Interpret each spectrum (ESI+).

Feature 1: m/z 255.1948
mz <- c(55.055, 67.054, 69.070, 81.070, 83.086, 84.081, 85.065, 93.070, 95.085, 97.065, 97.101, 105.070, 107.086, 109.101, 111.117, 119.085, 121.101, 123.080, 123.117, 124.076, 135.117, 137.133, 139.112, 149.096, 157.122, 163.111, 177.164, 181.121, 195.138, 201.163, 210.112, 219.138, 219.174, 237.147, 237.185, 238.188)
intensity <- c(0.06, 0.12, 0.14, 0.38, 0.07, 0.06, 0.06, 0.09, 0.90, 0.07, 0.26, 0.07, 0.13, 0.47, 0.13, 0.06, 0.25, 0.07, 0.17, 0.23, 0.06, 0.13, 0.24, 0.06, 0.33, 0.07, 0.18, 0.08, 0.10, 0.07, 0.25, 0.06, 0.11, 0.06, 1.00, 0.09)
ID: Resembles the [M+H-H2O]+ spectrum of FA 14:1 (m/z 209.1900); the precursor differs by +CH2O2. Ion formula C15H27O3+. The link is tentative. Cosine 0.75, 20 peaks. Observed at 3.1 min.
Fragment ions: 81.070 C6H9+ (C9H18O3 lost); 83.086 C6H11+ (C9H16O3 lost); 85.065 C5H9O+ (C10H18O2 lost); 93.070 C7H9+ (C8H18O3 lost); 95.085 C7H11+ (C8H16O3 lost); 97.065 C6H9O+ (C9H18O2 lost); 97.101 C7H13+ (C8H14O3 lost); 107.086 C8H11+ (C7H16O3 lost); 109.101 C8H13+ (C7H14O3 lost); 111.117 C8H15+ (C7H12O3 lost); 121.101 C9H13+ (C6H14O3 lost); 123.117 C9H15+ (C6H12O3 lost); 135.117 C10H15+ (C5H12O3 lost); 137.133 C10H17+ (C5H10O3 lost); 139.112 C9H15O+ (C6H12O2 lost); 157.122 C9H17O2+ (C6H10O lost); 181.121 C11H17O2+ (C4H10O lost); 195.138 C12H19O2+ (C3H8O lost); 237.185 C15H25O2+ (H2O lost)

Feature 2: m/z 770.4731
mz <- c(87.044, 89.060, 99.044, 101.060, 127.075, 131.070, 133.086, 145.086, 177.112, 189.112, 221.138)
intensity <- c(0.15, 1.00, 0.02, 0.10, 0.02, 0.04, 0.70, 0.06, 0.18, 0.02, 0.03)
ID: C33H72NO18+; most likely C33H68O18 as [M+NH4]+. No structure assigned. Estimated probability 0.90. Observed at 3.2 min.
Fragment ions: 87.044 C4H7O2+; 89.060 C4H9O2+; 101.060 C5H9O2+; 133.086 C6H13O3+; 145.086 C7H13O3+; 177.112 C8H17O4+
Structure candidates for C33H68O18 [M+NH4]+, most likely first: OCCOCCOCCOCCOCCOCC(COCCOCCOCCOCCOCCO)OCCOCCOCCOCCOCCO, p=0.13; something else, p=0.87

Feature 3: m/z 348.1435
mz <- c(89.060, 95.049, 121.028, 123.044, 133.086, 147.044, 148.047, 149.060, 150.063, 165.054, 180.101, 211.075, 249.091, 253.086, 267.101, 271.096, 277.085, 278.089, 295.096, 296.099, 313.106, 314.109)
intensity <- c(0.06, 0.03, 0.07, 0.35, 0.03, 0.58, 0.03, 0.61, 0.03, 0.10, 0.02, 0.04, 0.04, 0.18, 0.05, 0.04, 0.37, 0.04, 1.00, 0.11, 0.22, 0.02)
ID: C18H22NO6+; most likely C18H18O6 as [M+NH4]+. No structure assigned. Estimated probability 0.99. Observed at 3.2 min.
Fragment ions: 89.060 C4H9O2+; 121.028 C7H5O2+; 123.044 C7H7O2+; 147.044 C9H7O2+; 149.060 C9H9O2+ (C9H13NO4 lost); 165.054 C9H9O3+ (C9H13NO3 lost); 211.075 C14H11O2+ (C4H11NO4 lost); 253.086 C16H13O3+ (C2H9NO3 lost); 267.101 C17H15O3+ (CH7NO3 lost); 271.096 C16H15O4+ (C2H7NO2 lost); 277.085 C18H13O3+ (H9NO3 lost); 295.096 C18H15O4+ (2 H2O + NH3 lost); 313.106 C18H17O5+ (H2O + NH3 lost)
Structure candidates for C18H18O6 [M+NH4]+, most likely first: O=C(O)CC(c1cccc(O)c1)C(CC(=O)O)c1cccc(O)c1 (in silico), p=0.12; O=C(O)CCc1ccc(Oc2cc(CCC(=O)O)ccc2O)cc1, p=0.04; something else, p=0.84

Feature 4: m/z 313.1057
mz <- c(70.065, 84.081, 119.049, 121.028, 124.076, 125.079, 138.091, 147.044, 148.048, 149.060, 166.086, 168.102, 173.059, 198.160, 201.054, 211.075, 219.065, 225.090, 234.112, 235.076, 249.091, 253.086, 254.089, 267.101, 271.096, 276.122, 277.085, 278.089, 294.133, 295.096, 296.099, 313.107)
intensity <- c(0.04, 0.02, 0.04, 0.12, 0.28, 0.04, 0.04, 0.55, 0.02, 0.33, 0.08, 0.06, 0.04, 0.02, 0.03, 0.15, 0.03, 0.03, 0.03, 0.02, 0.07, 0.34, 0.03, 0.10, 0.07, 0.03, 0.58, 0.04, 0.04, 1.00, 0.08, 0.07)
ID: C18H17O5+; most likely C18H16O5 as [M+H]+. No structure assigned. Estimated probability 0.94. Observed at 3.2 min.
Fragment ions: 121.028 C7H5O2+ (C11H12O3 lost); 147.044 C9H7O2+ (C9H10O3 lost); 149.060 C9H9O2+ (C9H8O3 lost); 211.075 C14H11O2+ (C4H6O3 lost); 249.091 C17H13O2+ (CH2O2 + H2O lost); 253.086 C16H13O3+ (C2H4O2 lost); 267.101 C17H15O3+ (CH2O2 lost); 271.096 C16H15O4+ (C2H2O lost); 277.085 C18H13O3+ (2 H2O lost); 295.096 C18H15O4+ (H2O lost); 313.107 C18H17O5+ (precursor)

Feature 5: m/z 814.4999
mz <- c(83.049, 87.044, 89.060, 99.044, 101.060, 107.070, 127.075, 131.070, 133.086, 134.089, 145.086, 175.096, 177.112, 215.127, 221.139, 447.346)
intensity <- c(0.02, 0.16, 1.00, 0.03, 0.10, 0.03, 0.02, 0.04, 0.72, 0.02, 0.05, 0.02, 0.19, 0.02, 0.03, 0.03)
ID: C35H76NO19+; most likely C35H72O19 as [M+NH4]+. No structure assigned. Estimated probability 0.90. Observed at 3.2 min.
Fragment ions: 87.044 C4H7O2+; 89.060 C4H9O2+; 101.060 C5H9O2+; 133.086 C6H13O3+; 145.086 C7H13O3+; 177.112 C8H17O4+
Structure candidates for C35H72O19 [M+NH4]+, most likely first: OCCOCCOCCOCCOCCOCCOCCOCCOCCOCCOCCOCCOCCOCCOCCOCCOCC(O)CO (in silico), p=0.08; OCCOCCOCCOCCOCC(COCCOCCOCCO)(COCCOCCOCCOCCO)COCCOCCOCCOCCO, p=0.05; something else, p=0.87

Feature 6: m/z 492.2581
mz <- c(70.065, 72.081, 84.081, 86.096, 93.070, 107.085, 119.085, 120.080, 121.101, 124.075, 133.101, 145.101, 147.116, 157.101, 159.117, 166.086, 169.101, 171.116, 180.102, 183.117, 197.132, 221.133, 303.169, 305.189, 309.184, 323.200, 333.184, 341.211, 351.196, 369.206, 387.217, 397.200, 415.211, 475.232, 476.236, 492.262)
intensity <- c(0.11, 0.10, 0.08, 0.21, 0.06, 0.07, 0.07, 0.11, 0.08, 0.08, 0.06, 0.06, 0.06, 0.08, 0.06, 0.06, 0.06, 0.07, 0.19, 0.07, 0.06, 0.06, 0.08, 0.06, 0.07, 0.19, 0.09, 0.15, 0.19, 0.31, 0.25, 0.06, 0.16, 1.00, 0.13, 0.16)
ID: Composition C26H38NO8+; not identified further. Estimated probability 0.98. Observed at 3.2 min.
Fragment ions: 93.070 C7H9+; 107.085 C8H11+; 119.085 C9H11+; 121.101 C9H13+; 133.101 C10H13+; 145.101 C11H13+; 147.116 C11H15+; 157.101 C12H13+; 159.117 C12H15+; 166.086 C9H12NO2+; 169.101 C13H13+; 171.116 C13H15+; 180.102 C10H14NO2+; 183.117 C14H15+; 197.132 C15H17+; 221.133 C17H17+; 309.184 C21H25O2+ (C5H13NO6 lost); 323.200 C22H27O2+ (C4H11NO6 lost); 333.184 C23H25O2+ (C3H13NO6 lost); 341.211 C22H29O3+ (C4H9NO5 lost); 351.196 C23H27O3+ (C3H11NO5 lost); 369.206 C23H29O4+ (C3H9NO4 lost); 387.217 C23H31O5+ (C3H7NO3 lost); 397.200 C24H29O5+ (C2H9NO3 lost); 415.211 C24H31O6+ (C2H7NO2 lost); 475.232 C26H35O8+ (NH3 lost); 492.262 C26H38NO8+ (precursor)

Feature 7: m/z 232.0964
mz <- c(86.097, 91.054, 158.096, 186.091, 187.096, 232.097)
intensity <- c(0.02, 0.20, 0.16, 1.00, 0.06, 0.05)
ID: C13H14NO3+; most likely C13H13NO3 as [M+H]+. No structure assigned. Estimated probability 0.89. Observed at 3.2 min.
Fragment ions: 91.054 C7H7+ (C6H7NO3 lost); 158.096 C11H12N+ (C2H2O3 lost); 186.091 C12H12NO+ (CH2O2 lost); 232.097 C13H14NO3+ (precursor)

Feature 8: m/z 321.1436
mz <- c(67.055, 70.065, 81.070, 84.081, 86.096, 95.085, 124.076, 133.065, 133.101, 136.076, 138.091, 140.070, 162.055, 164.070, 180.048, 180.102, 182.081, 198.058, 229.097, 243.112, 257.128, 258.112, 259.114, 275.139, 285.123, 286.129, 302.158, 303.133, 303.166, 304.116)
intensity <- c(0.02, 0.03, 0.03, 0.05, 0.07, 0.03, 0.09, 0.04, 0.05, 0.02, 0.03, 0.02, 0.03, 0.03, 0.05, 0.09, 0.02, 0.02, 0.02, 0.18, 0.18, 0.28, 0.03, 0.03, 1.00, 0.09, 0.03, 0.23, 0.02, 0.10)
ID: C16H21N2O5+; most likely C16H20N2O5 as [M+H]+. No structure assigned. Estimated probability 0.87. Observed at 3.2 min.
Fragment ions: 84.081 C5H10N+; 86.096 C5H12N+; 124.076 C7H10NO+ (C9H11NO4 lost); 133.101 C10H13+ (C6H8N2O5 lost); 180.102 C10H14NO2+ (C6H7NO3 lost); 243.112 C14H15N2O2+ (C2H6O3 lost); 257.128 C15H17N2O2+ (CH2O2 + H2O lost); 258.112 C15H16NO3+ (CH5NO2 lost); 285.123 C16H17N2O3+ (2 H2O lost); 303.133 C16H19N2O4+ (H2O lost)

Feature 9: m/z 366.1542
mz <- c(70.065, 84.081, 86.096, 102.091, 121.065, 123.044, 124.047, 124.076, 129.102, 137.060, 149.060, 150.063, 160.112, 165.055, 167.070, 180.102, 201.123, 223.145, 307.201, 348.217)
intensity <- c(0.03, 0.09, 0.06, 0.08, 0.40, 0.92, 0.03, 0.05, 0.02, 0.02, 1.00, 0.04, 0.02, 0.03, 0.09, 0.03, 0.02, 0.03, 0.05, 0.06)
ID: C18H24NO7+; most likely C18H20O7 as [M+NH4]+. No structure assigned. Estimated probability 0.91. Observed at 3.2 min.
Fragment ions: 121.065 C8H9O+; 123.044 C7H7O2+; 149.060 C9H9O2+; 167.070 C9H11O3+ (C9H13NO4 lost)

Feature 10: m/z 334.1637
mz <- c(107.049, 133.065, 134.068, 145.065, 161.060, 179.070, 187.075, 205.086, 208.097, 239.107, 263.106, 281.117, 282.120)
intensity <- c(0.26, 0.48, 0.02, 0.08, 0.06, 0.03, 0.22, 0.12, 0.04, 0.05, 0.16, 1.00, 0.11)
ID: C18H24NO5+; most likely C18H20O5 as [M+NH4]+. No structure assigned. Estimated probability 0.98. Observed at 3.3 min.
Fragment ions: 107.049 C7H7O+; 133.065 C9H9O+; 145.065 C10H9O+ (C8H15NO4 lost); 161.060 C10H9O2+ (C8H15NO3 lost); 187.075 C12H11O2+ (C6H13NO3 lost); 205.086 C12H13O3+ (C6H11NO2 lost); 239.107 C16H15O2+ (C2H9NO3 lost); 263.106 C18H15O2+ (H9NO3 lost); 281.117 C18H17O3+ (2 H2O + NH3 lost)

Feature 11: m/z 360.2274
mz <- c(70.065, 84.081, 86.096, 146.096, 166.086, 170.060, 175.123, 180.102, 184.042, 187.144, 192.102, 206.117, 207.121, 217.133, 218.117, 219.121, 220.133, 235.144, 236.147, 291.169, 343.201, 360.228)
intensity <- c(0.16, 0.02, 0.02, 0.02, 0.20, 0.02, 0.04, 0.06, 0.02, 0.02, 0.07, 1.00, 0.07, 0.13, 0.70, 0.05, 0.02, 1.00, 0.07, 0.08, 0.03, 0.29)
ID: Tentative composition C20H30N3O3+. Estimated probability 0.73. Observed at 3.3 min.
Fragment ions: 70.065 C4H8N+; 166.086 C9H12NO2+ (C11H18N2O lost); 180.102 C10H14NO2+ (C10H16N2O lost); 192.102 C11H14NO2+ (C9H16N2O lost); 206.117 C12H16NO2+ (C8H14N2O lost); 217.133 C13H17N2O+ (C7H13NO2 lost); 218.117 C13H16NO2+ (C7H14N2O lost); 235.144 C13H19N2O2+ (C7H11NO lost); 291.169 C16H23N2O3+ (C4H7N lost); 360.228 C20H30N3O3+ (precursor)

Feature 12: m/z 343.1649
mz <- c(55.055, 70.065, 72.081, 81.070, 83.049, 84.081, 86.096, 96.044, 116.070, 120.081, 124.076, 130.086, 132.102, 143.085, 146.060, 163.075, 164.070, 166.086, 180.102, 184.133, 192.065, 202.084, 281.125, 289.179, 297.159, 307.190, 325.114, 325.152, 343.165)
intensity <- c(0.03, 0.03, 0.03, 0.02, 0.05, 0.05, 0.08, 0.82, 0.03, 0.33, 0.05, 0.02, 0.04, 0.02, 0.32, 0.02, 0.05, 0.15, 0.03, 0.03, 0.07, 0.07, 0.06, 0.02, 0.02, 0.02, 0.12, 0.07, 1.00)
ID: Composition C19H23N2O4+; not identified further. Likely class: Carboxylic acids and derivatives. Estimated probability 0.99. Observed at 3.3 min.
Fragment ions: 83.049 C5H7O+; 84.081 C5H10N+; 86.096 C5H12N+; 96.044 C5H6NO+; 120.081 C8H10N+; 124.076 C7H10NO+; 132.102 C6H14NO2+; 146.060 C9H8NO+ (C10H15NO3 lost); 164.070 C9H10NO2+ (C10H13NO2 lost); 166.086 C9H12NO2+ (C10H11NO2 lost); 184.133 C10H18NO2+ (C9H5NO2 lost); 192.065 C10H10NO3+ (C9H13NO lost); 343.165 C19H23N2O4+ (precursor)

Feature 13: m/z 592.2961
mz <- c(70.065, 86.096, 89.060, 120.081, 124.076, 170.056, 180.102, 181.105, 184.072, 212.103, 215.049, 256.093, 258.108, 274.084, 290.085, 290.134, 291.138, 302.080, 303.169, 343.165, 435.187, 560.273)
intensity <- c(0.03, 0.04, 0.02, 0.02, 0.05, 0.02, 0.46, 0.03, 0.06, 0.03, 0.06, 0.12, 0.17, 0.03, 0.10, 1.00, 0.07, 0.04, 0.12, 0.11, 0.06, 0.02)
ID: Unknown. Observed at 3.3 min.

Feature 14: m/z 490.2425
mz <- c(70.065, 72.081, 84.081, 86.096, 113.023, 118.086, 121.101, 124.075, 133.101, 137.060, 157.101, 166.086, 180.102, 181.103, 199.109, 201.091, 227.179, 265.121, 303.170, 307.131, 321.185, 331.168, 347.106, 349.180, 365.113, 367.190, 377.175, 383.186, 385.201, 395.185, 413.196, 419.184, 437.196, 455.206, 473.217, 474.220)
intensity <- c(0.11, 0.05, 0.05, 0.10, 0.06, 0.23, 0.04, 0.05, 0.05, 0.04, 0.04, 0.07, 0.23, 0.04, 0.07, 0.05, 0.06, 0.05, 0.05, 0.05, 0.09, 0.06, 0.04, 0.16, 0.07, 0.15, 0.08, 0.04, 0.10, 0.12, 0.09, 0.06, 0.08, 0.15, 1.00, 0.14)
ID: Composition C26H36NO8+; not identified further. Estimated probability 1.00. Observed at 3.3 min.
Fragment ions: 113.023 C5H5O3+; 121.101 C9H13+; 133.101 C10H13+; 137.060 C8H9O2+; 157.101 C12H13+; 166.086 C9H12NO2+; 180.102 C10H14NO2+; 201.091 C13H13O2+; 227.179 C17H23+; 265.121 C18H17O2+; 321.185 C22H25O2+ (C4H11NO6 lost); 331.168 C23H23O2+ (C3H13NO6 lost); 349.180 C23H25O3+ (C3H11NO5 lost); 367.190 C23H27O4+ (C3H9NO4 lost); 377.175 C24H25O4+ (C2H11NO4 lost); 383.186 C23H27O5+ (C3H9NO3 lost); 385.201 C23H29O5+ (C3H7NO3 lost); 395.185 C24H27O5+ (C2H9NO3 lost); 413.196 C24H29O6+ (C2H7NO2 lost); 419.184 C26H27O5+ (H9NO3 lost); 437.196 C26H29O6+ (2 H2O + NH3 lost); 455.206 C26H31O7+ (H2O + NH3 lost); 473.217 C26H33O8+ (NH3 lost)

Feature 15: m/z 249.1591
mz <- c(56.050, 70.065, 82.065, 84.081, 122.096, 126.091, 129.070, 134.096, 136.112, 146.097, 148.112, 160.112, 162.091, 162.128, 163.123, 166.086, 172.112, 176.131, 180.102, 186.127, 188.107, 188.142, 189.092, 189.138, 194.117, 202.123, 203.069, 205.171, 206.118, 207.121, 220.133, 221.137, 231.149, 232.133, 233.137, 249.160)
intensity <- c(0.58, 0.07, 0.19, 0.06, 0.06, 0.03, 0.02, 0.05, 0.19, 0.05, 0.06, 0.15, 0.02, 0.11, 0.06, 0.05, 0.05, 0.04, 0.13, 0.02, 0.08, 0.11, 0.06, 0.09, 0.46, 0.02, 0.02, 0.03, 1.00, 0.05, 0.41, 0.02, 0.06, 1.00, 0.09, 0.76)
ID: C14H21N2O2+; most likely C14H20N2O2 as [M+H]+. No structure assigned. Estimated probability 0.82. Observed at 3.4 min.
Fragment ions: 56.050 C3H6N+ (C11H15NO2 lost); 70.065 C4H8N+ (C10H13NO2 lost); 82.065 C5H8N+ (C9H13NO2 lost); 84.081 C5H10N+ (C9H11NO2 lost); 122.096 C8H12N+ (C6H9NO2 lost); 134.096 C9H12N+ (C5H9NO2 lost); 136.112 C9H14N+ (C5H7NO2 lost); 146.097 C10H12N+ (C4H9NO2 lost); 148.112 C10H14N+ (C4H7NO2 lost); 160.112 C11H14N+ (C3H7NO2 lost); 162.128 C11H16N+ (C3H5NO2 lost); 163.123 C10H15N2+ (C4H6O2 lost); 166.086 C9H12NO2+ (C5H9N lost); 172.112 C12H14N+ (C2H7NO2 lost); 180.102 C10H14NO2+ (C4H7N lost); 188.107 C12H14NO+ (C2H7NO lost); 189.092 C12H13O2+ (C2H8N2 lost); 189.138 C12H17N2+ (C2H4O2 lost); 194.117 C11H16NO2+ (C3H5N lost); 206.118 C12H16NO2+ (C2H5N lost); 220.133 C13H18NO2+ (CH3N lost); 231.149 C14H19N2O+ (H2O lost); 232.133 C14H18NO2+ (NH3 lost); 249.160 C14H21N2O2+ (precursor)

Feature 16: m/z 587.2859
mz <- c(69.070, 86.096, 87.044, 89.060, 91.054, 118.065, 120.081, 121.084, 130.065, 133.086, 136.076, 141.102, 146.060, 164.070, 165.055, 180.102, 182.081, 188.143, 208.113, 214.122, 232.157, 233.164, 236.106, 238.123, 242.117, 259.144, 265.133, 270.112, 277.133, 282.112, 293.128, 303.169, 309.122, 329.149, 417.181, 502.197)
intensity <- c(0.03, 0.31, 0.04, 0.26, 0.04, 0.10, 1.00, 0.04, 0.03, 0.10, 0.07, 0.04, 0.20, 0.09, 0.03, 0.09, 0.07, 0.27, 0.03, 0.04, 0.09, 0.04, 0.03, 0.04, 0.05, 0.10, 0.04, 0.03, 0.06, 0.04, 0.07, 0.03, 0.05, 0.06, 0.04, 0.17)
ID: C33H39N4O6+; most likely C33H38N4O6 as [M+H]+. No structure assigned. Likely class: Carboxylic acids and derivatives. Estimated probability 0.93. Observed at 3.4 min.
Fragment ions: 86.096 C5H12N+; 87.044 C4H7O2+; 118.065 C8H8N+; 120.081 C8H10N+; 136.076 C8H10NO+; 141.102 C7H13N2O+; 146.060 C9H8NO+; 164.070 C9H10NO2+; 180.102 C10H14NO2+; 182.081 C9H12NO3+; 188.143 C13H18N+; 233.164 C14H21N2O+; 238.123 C16H16NO+; 242.117 C15H16NO2+; 259.144 C15H19N2O2+; 277.133 C18H17N2O+; 282.112 C17H16NO3+; 293.128 C18H17N2O2+; 309.122 C18H17N2O3+; 329.149 C18H21N2O4+; 417.181 C25H25N2O4+ (C8H14N2O2 lost); 502.197 C28H28N3O6+ (C5H11N lost)

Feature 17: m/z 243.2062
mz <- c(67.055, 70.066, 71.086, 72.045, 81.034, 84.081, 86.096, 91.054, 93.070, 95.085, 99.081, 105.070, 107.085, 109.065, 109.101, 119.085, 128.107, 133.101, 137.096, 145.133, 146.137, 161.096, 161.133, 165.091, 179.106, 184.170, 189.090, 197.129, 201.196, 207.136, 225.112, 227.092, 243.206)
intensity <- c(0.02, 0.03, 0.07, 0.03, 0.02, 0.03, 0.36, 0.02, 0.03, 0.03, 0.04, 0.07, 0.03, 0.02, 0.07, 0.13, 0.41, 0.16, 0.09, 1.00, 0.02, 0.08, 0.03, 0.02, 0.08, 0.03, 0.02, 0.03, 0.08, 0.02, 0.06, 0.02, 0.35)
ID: C13H27N2O2+; most likely C13H26N2O2 as [M+H]+. No structure assigned. Likely class: Carboximidic acids and derivatives. Estimated probability 0.94. Observed at 3.4 min.
Fragment ions: 71.086 C5H11+ (C8H16N2O2 lost); 86.096 C5H12N+ (C8H15NO2 lost); 105.070 C8H9+ (C5H18N2O2 lost); 109.101 C8H13+ (C5H14N2O2 lost); 119.085 C9H11+ (C4H16N2O2 lost); 128.107 C7H14NO+ (C6H13NO lost); 133.101 C10H13+ (C3H14N2O2 lost); 145.133 C7H17N2O+ (C6H10O lost); 201.196 C11H25N2O+ (C2H2O lost); 243.206 C13H27N2O2+ (precursor)
Structure candidates for C13H26N2O2 [M+H]+, most likely first: N1-acetyl-N7-n-hexanoyl cadaverine, CCCCCC(=O)NCCCCCNC(C)=O, p=0.30; N1-acetyl-N7-4''-methyl-pentoyl cadaverine, CC(=O)NCCCCCNC(=O)CCC(C)C, p=0.14; something else, p=0.56

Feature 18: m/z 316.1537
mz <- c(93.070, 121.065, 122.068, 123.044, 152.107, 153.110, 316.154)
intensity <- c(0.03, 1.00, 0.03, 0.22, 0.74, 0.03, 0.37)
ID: C18H22NO4+; most likely C18H21NO4 as [M+H]+. No structure assigned. Estimated probability 0.99. Observed at 3.5 min.
Fragment ions: 121.065 C8H9O+ (C10H13NO3 lost); 123.044 C7H7O2+ (C11H15NO2 lost); 152.107 C9H14NO+ (C9H8O3 lost); 316.154 C18H22NO4+ (precursor)
Structure candidates for C18H21NO4 [M+H]+, most likely first: CN(CCc1ccc(O)cc1)C(=O)CCc1ccc(O)c(O)c1 (in silico), p=0.20; something else, p=0.80

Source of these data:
Species: Homo sapiens
Acquired on: Q Exactive
Study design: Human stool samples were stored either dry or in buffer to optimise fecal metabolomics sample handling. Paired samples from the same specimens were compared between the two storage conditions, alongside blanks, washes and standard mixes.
Method: C18 RP UHPLC positive, Q Exactive
Treatment: stored dry (no buffer)
Material: stool
Study: Neurogerm Core buffer-stored samples.
Tags: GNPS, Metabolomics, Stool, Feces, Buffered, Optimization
